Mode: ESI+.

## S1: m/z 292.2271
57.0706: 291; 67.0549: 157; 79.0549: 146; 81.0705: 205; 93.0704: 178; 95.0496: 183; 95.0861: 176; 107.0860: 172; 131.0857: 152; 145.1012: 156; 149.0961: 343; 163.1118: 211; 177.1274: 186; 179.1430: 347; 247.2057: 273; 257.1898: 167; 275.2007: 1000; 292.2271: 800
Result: Ion formula C18H30NO2+; adduct and structure open. Confidence 0.90. Collision energy 30.
Fragment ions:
57.0706 C4H9+
67.0549 C5H7+
79.0549 C6H7+
81.0705 C6H9+
93.0704 C7H9+
95.0496 C6H7O+
95.0861 C7H11+
107.0860 C8H11+
131.0857 C10H11+
145.1012 C11H13+
149.0961 C10H13O+
163.1118 C11H15O+
177.1274 C12H17O+
179.1430 C12H19O+
247.2057 C17H27O+ (loss of CH3NO)
257.1898 C18H25O+ (loss of H2O + NH3)
275.2007 C18H27O2+ (loss of NH3)
292.2271 C18H30NO2+ (precursor)

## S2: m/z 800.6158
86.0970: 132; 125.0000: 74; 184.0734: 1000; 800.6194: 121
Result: Ion formula C45H87NO8P+; adduct and structure open. Confidence 1.00. Collision energy 30.
Fragment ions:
86.0970 C5H12N+
125.0000 C2H6O4P+
184.0734 C5H15NO4P+
800.6194 C45H87NO8P+ (precursor)

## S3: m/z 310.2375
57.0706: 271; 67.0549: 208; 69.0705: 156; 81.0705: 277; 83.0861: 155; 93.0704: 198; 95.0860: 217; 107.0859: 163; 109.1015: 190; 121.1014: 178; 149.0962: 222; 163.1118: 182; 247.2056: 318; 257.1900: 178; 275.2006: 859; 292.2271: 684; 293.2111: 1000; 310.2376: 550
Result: Ion formula C18H32NO3+; adduct and structure open. Confidence 1.00. Collision energy 30.
Fragment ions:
57.0706 C4H9+
67.0549 C5H7+
69.0705 C5H9+
81.0705 C6H9+
83.0861 C6H11+
93.0704 C7H9+
95.0860 C7H11+
107.0859 C8H11+
109.1015 C8H13+
121.1014 C9H13+
149.0962 C10H13O+
163.1118 C11H15O+
247.2056 C17H27O+ (loss of CH5NO2)
257.1900 C18H25O+ (loss of 2 H2O + NH3)
275.2006 C18H27O2+ (loss of H2O + NH3)
292.2271 C18H30NO2+ (loss of H2O)
293.2111 C18H29O3+ (loss of NH3)
310.2376 C18H32NO3+ (precursor)

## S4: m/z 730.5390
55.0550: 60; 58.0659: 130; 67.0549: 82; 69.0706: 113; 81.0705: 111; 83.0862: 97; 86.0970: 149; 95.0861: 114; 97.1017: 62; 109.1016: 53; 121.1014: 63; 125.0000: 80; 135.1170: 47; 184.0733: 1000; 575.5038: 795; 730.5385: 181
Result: [M+H]+ of PC 32:2, C40H76NO8P (rule-based lipid annotation). Collision energy 30.
Fragment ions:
55.0550 C4H7+
58.0659 C3H8N+
67.0549 C5H7+
69.0706 C5H9+
81.0705 C6H9+
83.0862 C6H11+
86.0970 C5H12N+
95.0861 C7H11+
97.1017 C7H13+
109.1016 C8H13+
121.1014 C9H13+
125.0000 C2H6O4P+
135.1170 C10H15+
184.0733 C5H15NO4P+
575.5038 C37H67O4+
730.5385 C40H77NO8P+ (precursor)

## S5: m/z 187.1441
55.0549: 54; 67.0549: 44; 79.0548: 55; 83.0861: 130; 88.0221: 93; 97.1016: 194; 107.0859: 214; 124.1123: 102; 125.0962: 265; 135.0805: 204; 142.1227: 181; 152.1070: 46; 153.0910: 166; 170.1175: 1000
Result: Ion formula C9H19N2O2+; adduct and structure open. Confidence 1.00. Collision energy 30.
Fragment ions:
55.0549 C4H7+
67.0549 C5H7+
79.0548 C6H7+
83.0861 C6H11+
97.1016 C7H13+ (loss of C2H6N2O2)
107.0859 C8H11+ (loss of CH8N2O2)
124.1123 C8H14N+ (loss of CH5NO2)
125.0962 C8H13O+ (loss of CH6N2O)
142.1227 C8H16NO+ (loss of CH3NO)
152.1070 C9H14NO+ (loss of H2O + NH3)
170.1175 C9H16NO2+ (loss of NH3)

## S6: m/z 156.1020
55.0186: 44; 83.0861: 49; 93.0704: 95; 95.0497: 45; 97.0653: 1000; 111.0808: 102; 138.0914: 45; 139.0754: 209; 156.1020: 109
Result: Ion formula C8H14NO2+; adduct and structure open. Confidence 1.00. Collision energy 30.
Fragment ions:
55.0186 C3H3O+
83.0861 C6H11+ (loss of C2H3NO2)
93.0704 C7H9+ (loss of CH5NO2)
95.0497 C6H7O+ (loss of C2H7NO)
97.0653 C6H9O+ (loss of C2H5NO)
111.0808 C7H11O+ (loss of CH3NO)
138.0914 C8H12NO+ (loss of H2O)
139.0754 C8H11O2+ (loss of NH3)
156.1020 C8H14NO2+ (precursor)

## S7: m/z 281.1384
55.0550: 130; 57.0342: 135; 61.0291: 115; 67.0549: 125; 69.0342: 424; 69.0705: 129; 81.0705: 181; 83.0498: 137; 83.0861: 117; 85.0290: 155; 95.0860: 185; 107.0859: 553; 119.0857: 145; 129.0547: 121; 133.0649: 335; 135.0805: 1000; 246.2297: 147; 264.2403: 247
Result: Ion formula C15H21O5+; adduct and structure open. Confidence 0.99. Collision energy 30.
Fragment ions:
55.0550 C4H7+
57.0342 C3H5O+
61.0291 C2H5O2+
67.0549 C5H7+
69.0342 C4H5O+
69.0705 C5H9+
81.0705 C6H9+
83.0498 C5H7O+
83.0861 C6H11+
85.0290 C4H5O2+
95.0860 C7H11+
107.0859 C8H11+
119.0857 C9H11+
129.0547 C6H9O3+
133.0649 C9H9O+
135.0805 C9H11O+

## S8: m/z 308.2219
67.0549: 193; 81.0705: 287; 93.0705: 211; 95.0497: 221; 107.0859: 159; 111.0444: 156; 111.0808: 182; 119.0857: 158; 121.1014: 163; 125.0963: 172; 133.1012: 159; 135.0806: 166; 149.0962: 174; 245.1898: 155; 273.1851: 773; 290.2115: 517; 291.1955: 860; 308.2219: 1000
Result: Ion formula C18H30NO3+; adduct and structure open. Confidence 0.98. Collision energy 30.
Fragment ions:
67.0549 C5H7+
81.0705 C6H9+
93.0705 C7H9+
95.0497 C6H7O+
107.0859 C8H11+
111.0444 C6H7O2+
111.0808 C7H11O+
119.0857 C9H11+
121.1014 C9H13+
125.0963 C8H13O+
133.1012 C10H13+
135.0806 C9H11O+
149.0962 C10H13O+
245.1898 C17H25O+ (loss of CH5NO2)
273.1851 C18H25O2+ (loss of H2O + NH3)
290.2115 C18H28NO2+ (loss of H2O)
291.1955 C18H27O3+ (loss of NH3)
308.2219 C18H30NO3+ (precursor)

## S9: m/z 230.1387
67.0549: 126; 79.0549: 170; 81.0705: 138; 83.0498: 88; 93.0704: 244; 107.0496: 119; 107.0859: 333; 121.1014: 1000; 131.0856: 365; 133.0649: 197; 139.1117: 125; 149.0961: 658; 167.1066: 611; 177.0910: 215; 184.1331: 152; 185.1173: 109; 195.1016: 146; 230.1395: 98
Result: Ion formula C11H20NO4+; adduct and structure open. Confidence 0.99. Collision energy 30.
Fragment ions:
67.0549 C5H7+
79.0549 C6H7+
81.0705 C6H9+
83.0498 C5H7O+
93.0704 C7H9+
107.0496 C7H7O+
107.0859 C8H11+
121.1014 C9H13+
131.0856 C10H11+ (loss of CH9NO4)
133.0649 C9H9O+ (loss of C2H11NO3)
139.1117 C9H15O+ (loss of C2H5NO3)
149.0961 C10H13O+ (loss of CH7NO3)
167.1066 C10H15O2+ (loss of CH5NO2)
177.0910 C11H13O2+ (loss of 2 H2O + NH3)
184.1331 C10H18NO2+ (loss of CH2O2)
185.1173 C10H17O3+ (loss of CH3NO)
195.1016 C11H15O3+ (loss of H2O + NH3)
230.1395 C11H20NO4+ (precursor)

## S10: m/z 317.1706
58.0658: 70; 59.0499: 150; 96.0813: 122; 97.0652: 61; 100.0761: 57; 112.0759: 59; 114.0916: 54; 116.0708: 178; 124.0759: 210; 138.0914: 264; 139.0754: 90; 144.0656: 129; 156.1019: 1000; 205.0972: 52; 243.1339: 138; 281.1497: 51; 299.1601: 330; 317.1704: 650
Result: Ion formula C14H25N2O6+; adduct and structure open. Confidence 0.99. Collision energy 30.
Fragment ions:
58.0658 C3H8N+
59.0499 C3H7O+
96.0813 C6H10N+
97.0652 C6H9O+
100.0761 C5H10NO+
112.0759 C6H10NO+
114.0916 C6H12NO+
116.0708 C5H10NO2+
124.0759 C7H10NO+
138.0914 C8H12NO+
139.0754 C8H11O2+
144.0656 C6H10NO3+
156.1019 C8H14NO2+
205.0972 C11H13N2O2+
243.1339 C11H19N2O4+ (loss of C3H6O2)
281.1497 C14H21N2O4+ (loss of 2 H2O)
299.1601 C14H23N2O5+ (loss of H2O)
317.1704 C14H25N2O6+ (precursor)

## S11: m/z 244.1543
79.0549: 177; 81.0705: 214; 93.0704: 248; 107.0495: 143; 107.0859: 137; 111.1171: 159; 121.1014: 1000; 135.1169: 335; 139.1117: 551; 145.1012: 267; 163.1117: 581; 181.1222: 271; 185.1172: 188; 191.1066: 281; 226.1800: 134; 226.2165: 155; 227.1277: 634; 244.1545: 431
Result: Ion formula C12H22NO4+; adduct and structure open. Confidence 0.99. Collision energy 30.
Fragment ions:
79.0549 C6H7+
81.0705 C6H9+
93.0704 C7H9+
107.0495 C7H7O+
107.0859 C8H11+
111.1171 C8H15+
121.1014 C9H13+
135.1169 C10H15+
139.1117 C9H15O+
145.1012 C11H13+ (loss of CH9NO4)
163.1117 C11H15O+ (loss of CH7NO3)
181.1222 C11H17O2+ (loss of CH5NO2)
185.1172 C10H17O3+ (loss of C2H5NO)
191.1066 C12H15O2+ (loss of 2 H2O + NH3)
227.1277 C12H19O4+ (loss of NH3)
244.1545 C12H22NO4+ (precursor)

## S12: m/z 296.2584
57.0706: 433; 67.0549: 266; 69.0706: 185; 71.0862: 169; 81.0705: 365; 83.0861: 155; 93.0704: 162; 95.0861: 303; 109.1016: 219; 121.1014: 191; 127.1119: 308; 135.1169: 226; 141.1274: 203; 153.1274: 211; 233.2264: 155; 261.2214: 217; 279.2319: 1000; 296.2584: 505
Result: Ion formula C18H34NO2+; adduct and structure open. Confidence 0.98. Collision energy 30.
Fragment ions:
57.0706 C4H9+
67.0549 C5H7+
69.0706 C5H9+
71.0862 C5H11+
81.0705 C6H9+
83.0861 C6H11+
93.0704 C7H9+
95.0861 C7H11+
109.1016 C8H13+
121.1014 C9H13+
127.1119 C8H15O+
135.1169 C10H15+
141.1274 C9H17O+
153.1274 C10H17O+
233.2264 C17H29+ (loss of CH5NO2)
261.2214 C18H29O+ (loss of H2O + NH3)
279.2319 C18H31O2+ (loss of NH3)
296.2584 C18H34NO2+ (precursor)

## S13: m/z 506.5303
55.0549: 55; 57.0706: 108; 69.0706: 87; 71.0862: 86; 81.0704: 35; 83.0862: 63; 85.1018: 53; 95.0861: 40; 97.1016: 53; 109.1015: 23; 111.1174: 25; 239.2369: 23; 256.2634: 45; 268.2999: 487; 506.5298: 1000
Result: Ion formula C34H68NO+; adduct and structure open. Class: Fatty Acyls. Confidence 1.00. Collision energy 30.
Fragment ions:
55.0549 C4H7+
57.0706 C4H9+
69.0706 C5H9+
71.0862 C5H11+
81.0704 C6H9+
83.0862 C6H11+
85.1018 C6H13+
95.0861 C7H11+
97.1016 C7H13+
109.1015 C8H13+
111.1174 C8H15+
239.2369 C16H31O+
256.2634 C16H34NO+
268.2999 C18H38N+
506.5298 C34H68NO+ (precursor)

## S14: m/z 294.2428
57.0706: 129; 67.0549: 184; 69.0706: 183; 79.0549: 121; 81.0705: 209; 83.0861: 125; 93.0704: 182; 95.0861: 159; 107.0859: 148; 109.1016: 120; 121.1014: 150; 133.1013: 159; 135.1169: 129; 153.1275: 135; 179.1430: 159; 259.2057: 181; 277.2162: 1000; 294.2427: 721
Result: Ion formula C18H32NO2+; adduct and structure open. Confidence 1.00. Collision energy 30.
Fragment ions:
57.0706 C4H9+
67.0549 C5H7+
69.0706 C5H9+
79.0549 C6H7+
81.0705 C6H9+
83.0861 C6H11+
93.0704 C7H9+
95.0861 C7H11+
107.0859 C8H11+
109.1016 C8H13+
121.1014 C9H13+
133.1013 C10H13+
135.1169 C10H15+
153.1275 C10H17O+
179.1430 C12H19O+
259.2057 C18H27O+ (loss of H2O + NH3)
277.2162 C18H29O2+ (loss of NH3)
294.2427 C18H32NO2+ (precursor)

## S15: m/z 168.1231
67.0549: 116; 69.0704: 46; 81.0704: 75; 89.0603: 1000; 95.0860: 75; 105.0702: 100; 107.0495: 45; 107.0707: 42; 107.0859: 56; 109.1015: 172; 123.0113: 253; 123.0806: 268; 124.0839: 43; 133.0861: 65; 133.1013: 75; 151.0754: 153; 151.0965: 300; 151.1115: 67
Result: Ion C6H18NO4+, likely [M+NH4]+ of C6H14O4; structure open. Confidence 0.98. Collision energy 30.
Structure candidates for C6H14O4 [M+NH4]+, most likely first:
Triethylene glycol, OCCOCCOCCO 0.46
something else 0.54
Fragment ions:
67.0549 C5H7+
69.0704 C5H9+ (loss of CH9NO4)
89.0603 C4H9O2+ (loss of C2H9NO2)
107.0707 C4H11O3+ (loss of C2H7NO)
133.0861 C6H13O3+ (loss of H2O + NH3)
151.0965 C6H15O4+ (loss of NH3)

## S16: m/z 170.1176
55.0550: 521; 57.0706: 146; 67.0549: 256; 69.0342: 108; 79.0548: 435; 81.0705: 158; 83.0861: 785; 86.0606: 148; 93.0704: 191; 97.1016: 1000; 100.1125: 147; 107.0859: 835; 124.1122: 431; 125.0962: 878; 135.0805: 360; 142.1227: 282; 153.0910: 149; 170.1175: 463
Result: Ion formula C9H16NO2+; adduct and structure open. Confidence 1.00. Collision energy 30.
Fragment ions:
55.0550 C4H7+
57.0706 C4H9+
67.0549 C5H7+
69.0342 C4H5O+
79.0548 C6H7+ (loss of C3H9NO2)
81.0705 C6H9+ (loss of C3H7NO2)
83.0861 C6H11+ (loss of C3H5NO2)
86.0606 C4H8NO+ (loss of C5H8O)
93.0704 C7H9+ (loss of C2H7NO2)
97.1016 C7H13+ (loss of C2H3NO2)
100.1125 C6H14N+ (loss of C3H2O2)
107.0859 C8H11+ (loss of CH5NO2)
124.1122 C8H14N+ (loss of CH2O2)
125.0962 C8H13O+ (loss of CH3NO)
135.0805 C9H11O+ (loss of H2O + NH3)
142.1227 C8H16NO+ (loss of CO)
153.0910 C9H13O2+ (loss of NH3)
170.1175 C9H16NO2+ (precursor)

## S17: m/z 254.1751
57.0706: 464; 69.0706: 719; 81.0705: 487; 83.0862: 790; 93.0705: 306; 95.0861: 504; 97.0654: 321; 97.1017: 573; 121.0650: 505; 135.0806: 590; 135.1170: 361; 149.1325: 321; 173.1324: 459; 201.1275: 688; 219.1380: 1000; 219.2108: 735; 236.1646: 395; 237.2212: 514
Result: Ion formula C14H24NO3+; adduct and structure open. Confidence 0.99. Collision energy 30.
Fragment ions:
57.0706 C4H9+
69.0706 C5H9+
81.0705 C6H9+
83.0862 C6H11+
93.0705 C7H9+
95.0861 C7H11+
97.0654 C6H9O+
97.1017 C7H13+
121.0650 C8H9O+
135.0806 C9H11O+
135.1170 C10H15+
149.1325 C11H17+
173.1324 C13H17+ (loss of CH7NO3)
201.1275 C14H17O+ (loss of 2 H2O + NH3)
219.1380 C14H19O2+ (loss of H2O + NH3)
236.1646 C14H22NO2+ (loss of H2O)

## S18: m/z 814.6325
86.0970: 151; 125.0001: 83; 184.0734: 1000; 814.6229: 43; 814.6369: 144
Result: Fragments are those of a phosphatidylcholine. Mass fits PC 38:2, C46H88NO8P, as [M+H]+. Only the total of carbons and double bonds is known. Collision energy 30.
Fragment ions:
86.0970 C5H12N+
125.0001 C2H6O4P+
184.0734 C5H15NO4P+
814.6369 C46H89NO8P+ (precursor)

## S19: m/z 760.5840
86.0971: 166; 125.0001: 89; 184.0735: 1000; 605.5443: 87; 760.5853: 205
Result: phosphatidylcholine; PC 34:1; C42H82NO8P; [M+H]+. Collision energy 30.
Fragment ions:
86.0971 C5H12N+
125.0001 C2H6O4P+
184.0735 C5H15NO4P+
760.5853 C42H83NO8P+ (precursor)

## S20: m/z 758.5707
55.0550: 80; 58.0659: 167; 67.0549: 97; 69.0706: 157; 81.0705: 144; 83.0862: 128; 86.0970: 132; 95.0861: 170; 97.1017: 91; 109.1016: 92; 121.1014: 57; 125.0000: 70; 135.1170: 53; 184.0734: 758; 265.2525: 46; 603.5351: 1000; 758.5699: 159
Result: phosphatidylcholine; PC 34:2; C42H80NO8P; [M+H]+. Sum composition; the individual chains are not resolved. Collision energy 30.
Fragment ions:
55.0550 C4H7+
58.0659 C3H8N+
67.0549 C5H7+
69.0706 C5H9+
81.0705 C6H9+
83.0862 C6H11+
86.0970 C5H12N+
95.0861 C7H11+
97.1017 C7H13+
109.1016 C8H13+
121.1014 C9H13+
125.0000 C2H6O4P+
135.1170 C10H15+
184.0734 C5H15NO4P+
265.2525 C18H33O+
603.5351 C39H71O4+
758.5699 C42H81NO8P+ (precursor)

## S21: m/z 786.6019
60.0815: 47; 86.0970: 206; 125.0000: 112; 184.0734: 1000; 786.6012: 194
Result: Fragments are those of a phosphatidylcholine. Mass fits PC 36:2, C44H84NO8P, as [M+H]+. Collision energy 30.
Fragment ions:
60.0815 C3H10N+
86.0970 C5H12N+
125.0000 C2H6O4P+
184.0734 C5H15NO4P+
786.6012 C44H85NO8P+ (precursor)

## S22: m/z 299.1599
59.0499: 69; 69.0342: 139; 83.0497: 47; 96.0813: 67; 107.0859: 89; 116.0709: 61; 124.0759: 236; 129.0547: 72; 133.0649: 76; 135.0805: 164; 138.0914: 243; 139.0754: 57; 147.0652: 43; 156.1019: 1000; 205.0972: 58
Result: Ion formula C14H23N2O5+; adduct and structure open. Class: Carboxylic acids and derivatives. Confidence 0.99. Collision energy 30.
Fragment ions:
59.0499 C3H7O+
69.0342 C4H5O+
83.0497 C5H7O+
96.0813 C6H10N+
107.0859 C8H11+
116.0709 C5H10NO2+
124.0759 C7H10NO+
129.0547 C6H9O3+
133.0649 C9H9O+
135.0805 C9H11O+
138.0914 C8H12NO+
139.0754 C8H11O2+
147.0652 C6H11O4+
156.1019 C8H14NO2+
205.0972 C11H13N2O2+ (loss of C3H10O3)

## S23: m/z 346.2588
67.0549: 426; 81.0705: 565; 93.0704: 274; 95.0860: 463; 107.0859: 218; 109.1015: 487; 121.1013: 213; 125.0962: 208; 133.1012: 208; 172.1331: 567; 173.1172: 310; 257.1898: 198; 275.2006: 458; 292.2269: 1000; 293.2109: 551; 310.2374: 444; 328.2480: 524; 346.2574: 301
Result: Ion formula C18H36NO5+; adduct and structure open. Confidence 1.00. Collision energy 30.
Fragment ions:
67.0549 C5H7+
81.0705 C6H9+
93.0704 C7H9+
95.0860 C7H11+
107.0859 C8H11+
109.1015 C8H13+
121.1013 C9H13+
125.0962 C8H13O+
133.1012 C10H13+
172.1331 C9H18NO2+
173.1172 C9H17O3+
257.1898 C18H25O+ (loss of H11NO4)
275.2006 C18H27O2+ (loss of H9NO3)
292.2269 C18H30NO2+ (loss of 3 H2O)
293.2109 C18H29O3+ (loss of 2 H2O + NH3)
346.2574 C18H36NO5+ (precursor)

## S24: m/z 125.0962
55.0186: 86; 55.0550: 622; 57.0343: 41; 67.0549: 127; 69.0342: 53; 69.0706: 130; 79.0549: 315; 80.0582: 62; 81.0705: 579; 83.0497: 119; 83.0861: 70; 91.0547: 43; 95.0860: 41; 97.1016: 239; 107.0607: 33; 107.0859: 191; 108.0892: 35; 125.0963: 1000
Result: Ion formula C8H13O+; adduct and structure open. Possibly formed in the source. Confidence 1.00. Collision energy 30.
Fragment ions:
55.0186 C3H3O+ (loss of C5H10)
55.0550 C4H7+ (loss of C4H6O)
57.0343 C3H5O+ (loss of C5H8)
67.0549 C5H7+ (loss of C3H6O)
69.0342 C4H5O+ (loss of C4H8)
69.0706 C5H9+ (loss of C3H4O)
79.0549 C6H7+ (loss of C2H6O)
81.0705 C6H9+ (loss of C2H4O)
83.0497 C5H7O+ (loss of C3H6)
83.0861 C6H11+ (loss of C2H2O)
91.0547 C7H7+ (loss of CH6O)
95.0860 C7H11+ (loss of CH2O)
97.1016 C7H13+ (loss of CO)
107.0859 C8H11+ (loss of H2O)
125.0963 C8H13O+ (precursor)

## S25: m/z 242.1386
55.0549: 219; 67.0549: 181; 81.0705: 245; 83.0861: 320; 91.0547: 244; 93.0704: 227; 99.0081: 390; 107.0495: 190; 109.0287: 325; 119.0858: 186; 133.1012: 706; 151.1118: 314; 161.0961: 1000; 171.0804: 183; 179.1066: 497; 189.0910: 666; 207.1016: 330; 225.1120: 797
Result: Ion formula C12H20NO4+; adduct and structure open. Confidence 0.99. Collision energy 30.
Fragment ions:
55.0549 C4H7+
67.0549 C5H7+
81.0705 C6H9+
83.0861 C6H11+
91.0547 C7H7+
93.0704 C7H9+
99.0081 C4H3O3+
107.0495 C7H7O+
109.0287 C6H5O2+
119.0858 C9H11+
133.1012 C10H13+
151.1118 C10H15O+ (loss of C2H5NO3)
161.0961 C11H13O+ (loss of CH7NO3)
171.0804 C12H11O+ (loss of H9NO3)
179.1066 C11H15O2+ (loss of CH5NO2)
189.0910 C12H13O2+ (loss of 2 H2O + NH3)
207.1016 C12H15O3+ (loss of H2O + NH3)
225.1120 C12H17O4+ (loss of NH3)

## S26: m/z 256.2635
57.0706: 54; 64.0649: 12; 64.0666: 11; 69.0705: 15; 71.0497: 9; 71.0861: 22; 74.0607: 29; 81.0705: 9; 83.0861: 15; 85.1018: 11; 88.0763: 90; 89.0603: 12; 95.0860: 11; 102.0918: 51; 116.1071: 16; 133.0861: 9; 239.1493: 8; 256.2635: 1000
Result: Ion formula C16H34NO+; adduct and structure open. Class: Fatty Acyls. Possibly formed in the source. Confidence 1.00. Collision energy 30.
Fragment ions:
57.0706 C4H9+
69.0705 C5H9+
71.0497 C4H7O+
71.0861 C5H11+
74.0607 C3H8NO+
81.0705 C6H9+
83.0861 C6H11+
85.1018 C6H13+
88.0763 C4H10NO+
95.0860 C7H11+
102.0918 C5H12NO+
116.1071 C6H14NO+
256.2635 C16H34NO+ (precursor)

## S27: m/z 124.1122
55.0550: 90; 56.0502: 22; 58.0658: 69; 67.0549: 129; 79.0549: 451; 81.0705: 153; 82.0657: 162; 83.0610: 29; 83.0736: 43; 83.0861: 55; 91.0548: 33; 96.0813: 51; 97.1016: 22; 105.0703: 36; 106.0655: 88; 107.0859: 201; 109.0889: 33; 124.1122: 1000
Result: Ion formula C8H14N+; adduct and structure open. Confidence 0.95. Collision energy 30.
Fragment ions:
55.0550 C4H7+ (loss of C4H7N)
56.0502 C3H6N+ (loss of C5H8)
58.0658 C3H8N+ (loss of C5H6)
67.0549 C5H7+ (loss of C3H7N)
79.0549 C6H7+ (loss of C2H7N)
81.0705 C6H9+ (loss of C2H5N)
82.0657 C5H8N+ (loss of C3H6)
83.0861 C6H11+ (loss of C2H3N)
96.0813 C6H10N+ (loss of C2H4)
97.1016 C7H13+ (loss of HCN)
107.0859 C8H11+ (loss of NH3)
124.1122 C8H14N+ (precursor)

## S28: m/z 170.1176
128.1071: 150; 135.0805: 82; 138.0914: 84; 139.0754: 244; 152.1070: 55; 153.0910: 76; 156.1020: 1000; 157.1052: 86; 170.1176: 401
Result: Ion formula C9H16NO2+; adduct and structure open. Confidence 0.98.
Fragment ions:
128.1071 C7H14NO+ (loss of C2H2O)
135.0805 C9H11O+ (loss of H2O + NH3)
138.0914 C8H12NO+ (loss of CH4O)
139.0754 C8H11O2+ (loss of CH5N)
152.1070 C9H14NO+ (loss of H2O)
153.0910 C9H13O2+ (loss of NH3)
156.1020 C8H14NO2+ (loss of CH2)
170.1176 C9H16NO2+ (precursor)

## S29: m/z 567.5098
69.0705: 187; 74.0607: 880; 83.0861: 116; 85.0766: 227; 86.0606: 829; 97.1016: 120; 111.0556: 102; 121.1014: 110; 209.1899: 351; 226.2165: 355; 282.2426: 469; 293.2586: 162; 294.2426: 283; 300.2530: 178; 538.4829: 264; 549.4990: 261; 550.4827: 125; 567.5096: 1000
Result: Ion formula C34H67N2O4+; adduct and structure open. Confidence 0.96. Collision energy 30.
Fragment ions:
69.0705 C5H9+
74.0607 C3H8NO+
83.0861 C6H11+
85.0766 C4H9N2+
86.0606 C4H8NO+
97.1016 C7H13+
111.0556 C5H7N2O+
121.1014 C9H13+
209.1899 C14H25O+
226.2165 C14H28NO+
282.2426 C17H32NO2+
293.2586 C18H33N2O+
294.2426 C18H32NO2+
538.4829 C33H64NO4+ (loss of CH3N)
549.4990 C34H65N2O3+ (loss of H2O)
567.5096 C34H67N2O4+ (precursor)
